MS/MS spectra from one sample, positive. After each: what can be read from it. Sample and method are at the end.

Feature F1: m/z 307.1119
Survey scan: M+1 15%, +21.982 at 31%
strong (>30%): 132.0652 [C5H10NO3+] 146.0808 [C6H12NO3+] 160.0600 [C6H10NO4+] 174.0757 [C7H12NO4+]
medium (5-30%): 86.0607 [C4H8NO+] 88.0399 [C3H6NO2+] 100.0761 [C5H10NO+] 102.0550 [C4H8NO2+] 114.0546 [C5H8NO2+] 128.0703 [C6H10NO2+]
weak (<5%): 189.0871 [C7H13N2O4+]
Result: Ion C11H19N2O8+, likely [M+H]+ of C11H18N2O8; structure open. Class: Carboxylic acids and derivatives. It comes off at 7.6 min. Collision energy 35.
Chance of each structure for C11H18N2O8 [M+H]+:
CC(C(=O)O)N(CCN(CC(=O)O)CC(=O)O)CC(=O)O, p=0.14
COC(=O)CN(CCN(CC(=O)O)CC(=O)O)CC(=O)O (in silico), p=0.04
CC(CN(CC(=O)O)CC(=O)O)N(CC(=O)O)CC(=O)O, p=0.03
other, p=0.79

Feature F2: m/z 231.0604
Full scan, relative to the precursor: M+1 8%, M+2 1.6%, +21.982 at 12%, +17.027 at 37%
strong (>30%): 157.0603 [C6H9N2O3+ (loss of C2H2O3)]
medium (5-30%): 85.0763 [C4H9N2+] 129.0656 [C5H9N2O2+] 185.0551 [C7H9N2O4+ (loss of CH2O2)] 231.0605 [C8H11N2O6+ (precursor)]
Result: The ion is C8H11N2O6+. Class: Carboxylic acids and derivatives. It comes off at 8.7 min. Collision energy 35.

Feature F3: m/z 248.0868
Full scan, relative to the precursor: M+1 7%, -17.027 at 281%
strong (>30%): 157.0605 [C6H9N2O3+ (loss of C2H5NO3)] 185.0552 [C7H9N2O4+ (loss of CH5NO2)] 231.0607 [C8H11N2O6+ (loss of NH3)]
medium (5-30%): 124.0872 [C6H10N3+] 125.0904 129.0654 [C5H9N2O2+] 231.0828
weak (<5%): 213.0502 [C8H9N2O5+ (loss of H2O + NH3)] 243.1302
Result: The ion is C8H14N3O6+. Class: Carboxylic acids and derivatives. It comes off at 8.8 min. Collision energy 35.
Chance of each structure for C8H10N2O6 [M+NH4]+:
2-[4-(carboxymethyl)-2,3-dioxopiperazin-1-yl]acetic acid, O=C(O)CN1CCN(CC(=O)O)C(=O)C1=O, p=0.24
other, p=0.76

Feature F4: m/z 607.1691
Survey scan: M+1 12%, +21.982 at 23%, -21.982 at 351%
strong (>30%): 315.0789
medium (5-30%): 182.0418 [C6H9NNaO4+]
Result: The ion is C20H32N4NaO16+. Class: Carboxylic acids and derivatives. It comes off at 10.1 min. Collision energy 35.

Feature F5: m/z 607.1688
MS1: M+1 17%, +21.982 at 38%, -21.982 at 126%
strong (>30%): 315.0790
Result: The ion is C20H32N4NaO16+. Class: Carboxylic acids and derivatives. It comes off at 10.5 min. Collision energy 35.

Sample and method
Species: Mus musculus
Mass spectrometer: Thermo Q Exactive Orbitrap
Material: maternal serum
Time: embryonic day 12
Treatment: 13C-glucose infusion of dam for 3 hours
Health: diabetic pregnancy (hyperglycemic)
Genotype: Akita diabetic dam
This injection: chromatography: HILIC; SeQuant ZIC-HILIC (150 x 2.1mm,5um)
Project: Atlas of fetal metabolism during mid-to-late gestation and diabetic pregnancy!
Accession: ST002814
